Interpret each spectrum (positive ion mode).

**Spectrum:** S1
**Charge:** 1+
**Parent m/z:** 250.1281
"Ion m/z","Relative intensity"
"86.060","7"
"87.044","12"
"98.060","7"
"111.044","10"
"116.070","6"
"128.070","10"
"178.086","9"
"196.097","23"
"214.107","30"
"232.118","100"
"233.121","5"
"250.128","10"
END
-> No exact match. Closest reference: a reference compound, O=CC(NCC(O)C(O)CO)C(O)C(O)C(O)CO ([M+H]+ 284.1340), shifted by -34.0055 (-H2O2). (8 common, 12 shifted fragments) That gives C10H19NO6 ([M+H]+). Treat the relationship as a lead only. Retention 0.3 min.
Peaks: 250.128 precursor | 232.118 C10H18NO5+ (H2O lost) | 214.107 C10H16NO4+ (2 H2O lost) | 196.097 C10H14NO3+ (3 H2O lost) | 178.086 C10H12NO2+ (H8O4 lost) | 128.070 C6H10NO2+ (C4H10O4 lost) | 98.060 C5H8NO+ (C5H12O5 lost) | 87.044 C4H7O2+ (C6H13NO4 lost) | 86.060 C4H8NO+ (C6H12O5 lost)

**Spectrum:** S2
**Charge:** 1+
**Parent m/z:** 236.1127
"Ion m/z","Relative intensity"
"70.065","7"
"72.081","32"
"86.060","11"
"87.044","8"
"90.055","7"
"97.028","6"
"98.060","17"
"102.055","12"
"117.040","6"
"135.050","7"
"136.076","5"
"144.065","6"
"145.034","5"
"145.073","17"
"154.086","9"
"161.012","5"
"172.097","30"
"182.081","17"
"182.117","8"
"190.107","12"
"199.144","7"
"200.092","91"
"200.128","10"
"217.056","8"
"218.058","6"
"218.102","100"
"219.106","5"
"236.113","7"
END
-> C9H18NO6+; most likely C9H17NO6 as [M+H]+. No structure assigned. Retention 0.3 min.
Peaks: 236.113 precursor | 218.102 C9H16NO5+ (H2O lost) | 200.092 C9H14NO4+ (2 H2O lost) | 190.107 C8H16NO4+ (CH2O2 lost) | 182.081 C9H12NO3+ (3 H2O lost) | 172.097 C8H14NO3+ (CH2O2 + H2O lost) | 154.086 C8H12NO2+ (CH6O4 lost) | 144.065 C6H10NO3+ (C3H8O3 lost) | 136.076 C8H10NO+ (CH8O5 lost) | 102.055 C4H8NO2+ (C5H10O4 lost) | 98.060 C5H8NO+ (C4H10O5 lost) | 97.028 C5H5O2+ (C4H13NO4 lost) | 90.055 C3H8NO2+ (C6H10O4 lost) | 87.044 C4H7O2+ (C5H11NO4 lost) | 86.060 C4H8NO+ (C5H10O5 lost) | 72.081 C4H10N+ (C5H8O6 lost) | 70.065 C4H8N+ (C5H10O6 lost)

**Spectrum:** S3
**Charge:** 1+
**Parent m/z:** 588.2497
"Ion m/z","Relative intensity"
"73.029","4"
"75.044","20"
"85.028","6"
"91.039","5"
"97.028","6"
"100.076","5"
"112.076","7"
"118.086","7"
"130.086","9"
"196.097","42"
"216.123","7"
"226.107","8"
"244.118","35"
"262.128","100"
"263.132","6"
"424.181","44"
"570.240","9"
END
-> Composition C23H42NO16+; not identified further. Retention 0.4 min.
Peaks: 570.240 C23H40NO15+ (H2O lost) | 424.181 C17H30NO11+ (C6H12O5 lost) | 262.128 C11H20NO6+ | 244.118 C11H18NO5+ | 226.107 C11H16NO4+ | 216.123 C10H18NO4+ | 196.097 C10H14NO3+ | 130.086 C6H12NO2+ | 118.086 C5H12NO2+ | 112.076 C6H10NO+ | 100.076 C5H10NO+ | 97.028 C5H5O2+ | 91.039 C3H7O3+ | 85.028 C4H5O2+ | 75.044 C3H7O2+ | 73.029 C3H5O2+

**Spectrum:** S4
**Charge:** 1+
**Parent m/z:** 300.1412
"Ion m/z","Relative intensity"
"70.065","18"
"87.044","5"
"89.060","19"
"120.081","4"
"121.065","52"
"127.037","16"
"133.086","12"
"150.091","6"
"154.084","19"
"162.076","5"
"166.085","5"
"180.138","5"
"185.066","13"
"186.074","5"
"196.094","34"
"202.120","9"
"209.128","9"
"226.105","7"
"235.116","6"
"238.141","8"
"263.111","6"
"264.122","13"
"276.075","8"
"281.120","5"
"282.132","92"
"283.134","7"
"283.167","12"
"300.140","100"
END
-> Composition C12H23NNaO6+; not identified further. Another ion of the same compound would help confirm this. Retention 0.5 min.
Peaks: 300.140 precursor | 282.132 C12H21NNaO5+ (H2O lost) | 238.141 C11H21NNaO3+ (CH2O3 lost) | 226.105 C9H17NNaO4+ (C3H6O2 lost) | 196.094 C8H15NNaO3+ (C4H8O3 lost) | 186.074 C6H13NNaO4+ (C6H10O2 lost) | 180.138 C11H18NO+ (CH5NaO5 lost) | 166.085 C7H13NNaO2+ (C5H10O4 lost) | 162.076 C6H12NO4+ (C6H11NaO2 lost) | 154.084 C6H13NNaO2+ (C6H10O4 lost) | 150.091 C9H12NO+ (C3H11NaO5 lost) | 127.037 C4H8NaO3+ (C8H15NO3 lost) | 121.065 C8H9O+ (C4H14NNaO5 lost) | 120.081 C8H10N+ (C4H13NaO6 lost) | 89.060 C4H9O2+ | 87.044 C4H7O2+ | 70.065 C4H8N+

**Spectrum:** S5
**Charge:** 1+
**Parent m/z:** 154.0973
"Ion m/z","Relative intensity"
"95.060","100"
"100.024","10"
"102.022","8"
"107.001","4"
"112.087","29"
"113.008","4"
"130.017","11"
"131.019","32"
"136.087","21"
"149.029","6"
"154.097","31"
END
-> C7H11N3O, seen as [M+H]+. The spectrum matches N-Acetylhistamine, C(CNC(C)=O)c1c[nH]cn1 (MSI level 2). (Organic acids and derivatives > Carboxylic acids and derivatives). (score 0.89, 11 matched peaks). Retention 0.3 min.
Peaks: 154.097 precursor | 136.087 C7H10N3+ (H2O lost) | 112.087 C5H10N3+ (C2H2O lost) | 95.060 C5H7N2+ (*CCc1c[nH]cn1)

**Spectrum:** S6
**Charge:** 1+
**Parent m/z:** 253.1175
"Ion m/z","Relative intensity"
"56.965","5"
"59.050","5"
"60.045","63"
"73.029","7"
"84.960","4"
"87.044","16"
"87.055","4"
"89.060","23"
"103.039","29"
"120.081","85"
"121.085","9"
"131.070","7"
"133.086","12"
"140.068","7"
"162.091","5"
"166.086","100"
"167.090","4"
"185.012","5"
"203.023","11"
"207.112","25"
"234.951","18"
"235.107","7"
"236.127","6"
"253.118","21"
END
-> [M+H]+ of C12H16N2O4. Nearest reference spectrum Ser-phe, NC(CO)C(=O)NC(Cc1ccccc1)C(=O)O; the fit is partial, so an isomer is as likely. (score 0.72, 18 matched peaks). Retention 0.9 min.
Peaks: 253.118 precursor | 235.107 C12H15N2O3+ (H2O lost) | 207.112 C11H15N2O2+ (CH2O2 lost) | 166.086 C9H12NO2+ (C3H5NO2 lost) | 162.091 C10H12NO+ (C2H5NO3 lost) | 120.081 C8H10N+ (C4H7NO4 lost) | 87.055 C3H7N2O+ (C9H10O3 lost) | 60.045 C2H6NO+ (C10H11NO3 lost)

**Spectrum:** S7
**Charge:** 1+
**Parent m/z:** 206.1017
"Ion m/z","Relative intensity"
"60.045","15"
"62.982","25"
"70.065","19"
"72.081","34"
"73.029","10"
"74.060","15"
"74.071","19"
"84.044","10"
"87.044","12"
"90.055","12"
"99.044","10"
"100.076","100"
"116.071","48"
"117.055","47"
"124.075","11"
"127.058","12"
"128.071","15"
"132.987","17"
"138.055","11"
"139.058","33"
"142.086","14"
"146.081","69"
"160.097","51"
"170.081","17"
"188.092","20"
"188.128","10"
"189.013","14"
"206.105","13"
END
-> C8H16NO5+; most likely C8H15NO5 as [M+H]+. No structure assigned. Class: Carboxylic acids and derivatives. Retention 0.3 min.
Peaks: 188.092 C8H14NO4+ (H2O lost) | 170.081 C8H12NO3+ (2 H2O lost) | 160.097 C7H14NO3+ (CH2O2 lost) | 146.081 C6H12NO3+ (C2H4O2 lost) | 142.086 C7H12NO2+ (CH2O2 + H2O lost) | 138.055 C7H8NO2+ (CH8O3 lost) | 128.071 C6H10NO2+ (C2H6O3 lost) | 124.075 C7H10NO+ (CH6O4 lost) | 117.055 C5H9O3+ (C3H7NO2 lost) | 116.071 C5H10NO2+ (C3H6O3 lost) | 100.076 C5H10NO+ (C3H6O4 lost) | 99.044 C5H7O2+ (C3H9NO3 lost) | 90.055 C3H8NO2+ (C5H8O3 lost) | 87.044 C4H7O2+ (C4H9NO3 lost) | 84.044 C4H6NO+ (C4H10O4 lost) | 74.060 C3H8NO+ (C5H8O4 lost) | 73.029 C3H5O2+ (C5H11NO3 lost) | 72.081 C4H10N+ (C4H6O5 lost) | 70.065 C4H8N+ (C4H8O5 lost) | 60.045 C2H6NO+ (C6H10O4 lost)

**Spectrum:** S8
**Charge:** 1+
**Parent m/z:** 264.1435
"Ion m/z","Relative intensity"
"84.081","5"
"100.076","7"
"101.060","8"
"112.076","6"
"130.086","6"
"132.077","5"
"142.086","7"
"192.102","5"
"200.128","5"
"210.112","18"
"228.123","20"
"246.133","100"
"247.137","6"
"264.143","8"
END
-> Level 3: related to the [M+H]+ ion of a known compound, CC(CO)NC(C=O)C(O)C(O)C(O)CO, with +C2H2 (+26.0157 Da). (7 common, 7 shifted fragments) That gives C11H21NO6 ([M+H]+). Likely change: C2H2 more (two carbons and a double bond). The link is tentative. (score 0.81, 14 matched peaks). Retention 0.3 min.
Peaks: 264.143 precursor | 246.133 C11H20NO5+ (H2O lost) | 228.123 C11H18NO4+ (2 H2O lost) | 210.112 C11H16NO3+ (3 H2O lost) | 200.128 C10H18NO3+ (CH2O2 + H2O lost) | 192.102 C11H14NO2+ (H8O4 lost) | 142.086 C7H12NO2+ (C4H10O4 lost) | 130.086 C6H12NO2+ (C5H10O4 lost) | 112.076 C6H10NO+ (C5H12O5 lost) | 100.076 C5H10NO+ (C6H12O5 lost) | 84.081 C5H10N+ (C6H12O6 lost)

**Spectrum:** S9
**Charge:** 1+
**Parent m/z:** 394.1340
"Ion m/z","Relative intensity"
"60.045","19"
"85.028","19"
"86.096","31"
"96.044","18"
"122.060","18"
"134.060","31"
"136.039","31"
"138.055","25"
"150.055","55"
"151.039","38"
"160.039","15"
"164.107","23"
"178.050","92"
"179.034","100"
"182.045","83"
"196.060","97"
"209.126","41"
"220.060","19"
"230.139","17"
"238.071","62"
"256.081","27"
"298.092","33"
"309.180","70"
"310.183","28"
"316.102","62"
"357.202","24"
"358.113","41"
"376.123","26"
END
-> Composition C15H24NO11+; not identified further. Retention 0.7 min.
Peaks: 376.123 C15H22NO10+ (H2O lost) | 358.113 C15H20NO9+ (2 H2O lost) | 316.102 C13H18NO8+ (C2H6O3 lost) | 298.092 C13H16NO7+ (C2H8O4 lost) | 256.081 C11H14NO6+ (C4H10O5 lost) | 230.139 C11H20NO4+ (C4H4O7 lost) | 196.060 C9H10NO4+ (C6H14O7 lost) | 182.045 C8H8NO4+ | 179.034 C9H7O4+ | 178.050 C9H8NO3+ | 164.107 C10H14NO+ | 160.039 C9H6NO2+ | 151.039 C8H7O3+ | 150.055 C8H8NO2+ | 138.055 C7H8NO2+ | 136.039 C7H6NO2+ | 134.060 C8H8NO+ | 122.060 C7H8NO+ | 96.044 C5H6NO+ | 86.096 C5H12N+ | 85.028 C4H5O2+ | 60.045 C2H6NO+

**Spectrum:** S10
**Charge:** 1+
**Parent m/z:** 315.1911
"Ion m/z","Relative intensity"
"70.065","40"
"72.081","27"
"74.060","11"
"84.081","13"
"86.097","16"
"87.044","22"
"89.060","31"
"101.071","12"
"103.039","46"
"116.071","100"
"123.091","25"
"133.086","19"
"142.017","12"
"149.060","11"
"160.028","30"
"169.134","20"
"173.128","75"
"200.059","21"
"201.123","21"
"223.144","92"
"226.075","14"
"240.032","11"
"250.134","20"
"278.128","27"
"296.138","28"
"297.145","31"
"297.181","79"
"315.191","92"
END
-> C15H27N2O5+; most likely C15H26N2O5 as [M+H]+. No structure assigned. Retention 0.7 min.
Peaks: 315.191 precursor | 297.181 C15H25N2O4+ (H2O lost) | 223.144 C12H19N2O2+ (C3H8O3 lost) | 201.123 C9H17N2O3+ (C6H10O2 lost) | 173.128 C8H17N2O2+ (C7H10O3 lost) | 169.134 C9H17N2O+ (C6H10O4 lost) | 149.060 C9H9O2+ (C6H18N2O3 lost) | 123.091 C7H11N2+ (C8H16O5 lost) | 116.071 C5H10NO2+ (C10H17NO3 lost) | 103.039 C4H7O3+ | 101.071 C4H9N2O+ | 89.060 C4H9O2+ | 87.044 C4H7O2+ | 86.097 C5H12N+ | 84.081 C5H10N+ | 74.060 C3H8NO+ | 72.081 C4H10N+ | 70.065 C4H8N+
Structure candidates for C15H26N2O5 [M+H]+, most likely first: CC(C)C(NC(=O)OC(C)(C)C)C(=O)N1CCCC1C(=O)O: 0.38 | CCC(C)C(NC(=O)CC(C)O)C(=O)N1CCCC1C(=O)O: 0.03 | other: 0.59

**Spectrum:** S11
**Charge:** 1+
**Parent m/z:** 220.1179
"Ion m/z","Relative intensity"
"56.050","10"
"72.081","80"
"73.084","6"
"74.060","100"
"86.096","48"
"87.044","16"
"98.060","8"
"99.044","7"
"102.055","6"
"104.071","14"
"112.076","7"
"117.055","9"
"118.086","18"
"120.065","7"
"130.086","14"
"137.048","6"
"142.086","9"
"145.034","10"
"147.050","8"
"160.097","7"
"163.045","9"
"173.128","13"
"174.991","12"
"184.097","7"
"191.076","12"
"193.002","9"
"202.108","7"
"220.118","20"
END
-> C9H18NO5+; most likely C9H17NO5 as [M+H]+. No structure assigned. Retention 0.4 min.
Peaks: 220.118 precursor | 202.108 C9H16NO4+ (H2O lost) | 184.097 C9H14NO3+ (2 H2O lost) | 160.097 C7H14NO3+ (C2H4O2 lost) | 142.086 C7H12NO2+ (C2H6O3 lost) | 130.086 C6H12NO2+ (C3H6O3 lost) | 120.065 C4H10NO3+ (C5H8O2 lost) | 118.086 C5H12NO2+ (C4H6O3 lost) | 117.055 C5H9O3+ (C4H9NO2 lost) | 112.076 C6H10NO+ (C3H8O4 lost) | 104.071 C4H10NO2+ (C5H8O3 lost) | 102.055 C4H8NO2+ (C5H10O3 lost) | 99.044 C5H7O2+ (C4H11NO3 lost) | 98.060 C5H8NO+ (C4H10O4 lost) | 87.044 C4H7O2+ (C5H11NO3 lost) | 86.096 C5H12N+ (C4H6O5 lost) | 74.060 C3H8NO+ (C6H10O4 lost) | 72.081 C4H10N+ (C5H8O5 lost) | 56.050 C3H6N+ (C6H12O5 lost)

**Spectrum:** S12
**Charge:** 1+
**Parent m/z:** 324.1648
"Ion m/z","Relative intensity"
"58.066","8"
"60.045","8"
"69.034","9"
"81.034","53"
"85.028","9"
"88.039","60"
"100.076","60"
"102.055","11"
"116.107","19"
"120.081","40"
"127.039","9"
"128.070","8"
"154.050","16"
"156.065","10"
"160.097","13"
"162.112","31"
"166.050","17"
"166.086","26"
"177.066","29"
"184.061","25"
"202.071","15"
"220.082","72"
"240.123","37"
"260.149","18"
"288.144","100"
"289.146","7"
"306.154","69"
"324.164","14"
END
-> C13H26NO8+; most likely C13H25NO8 as [M+H]+. No structure assigned. Retention 0.5 min.
Peaks: 324.164 precursor | 306.154 C13H24NO7+ (H2O lost) | 288.144 C13H22NO6+ (2 H2O lost) | 260.149 C12H22NO5+ (CH2O2 + H2O lost) | 240.123 C12H18NO4+ (CH8O4 lost) | 220.082 C8H14NO6+ (C5H12O2 lost) | 166.086 C9H12NO2+ (C4H14O6 lost) | 166.050 C8H8NO3+ (C5H18O5 lost) | 162.112 C7H16NO3+ (C6H10O5 lost) | 160.097 C7H14NO3+ (C6H12O5 lost) | 156.065 C7H10NO3+ (C6H16O5 lost) | 154.050 C7H8NO3+ (C6H18O5 lost) | 128.070 C6H10NO2+ (C7H16O6 lost) | 127.039 C6H7O3+ (C7H19NO5 lost) | 120.081 C8H10N+ | 116.107 C6H14NO+ | 102.055 C4H8NO2+ | 100.076 C5H10NO+ | 88.039 C3H6NO2+ | 85.028 C4H5O2+ | 81.034 C5H5O+ | 69.034 C4H5O+ | 60.045 C2H6NO+ | 58.066 C3H8N+

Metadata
Species: Homo sapiens
Acquired on: Q Exactive
Study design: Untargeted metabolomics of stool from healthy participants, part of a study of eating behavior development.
Sample metadata: material: stool; clinical group: healthy; method: C18 RP-UHPLC, Q Exactive, positive mode; extract: ethanol-water (9:1)
Study: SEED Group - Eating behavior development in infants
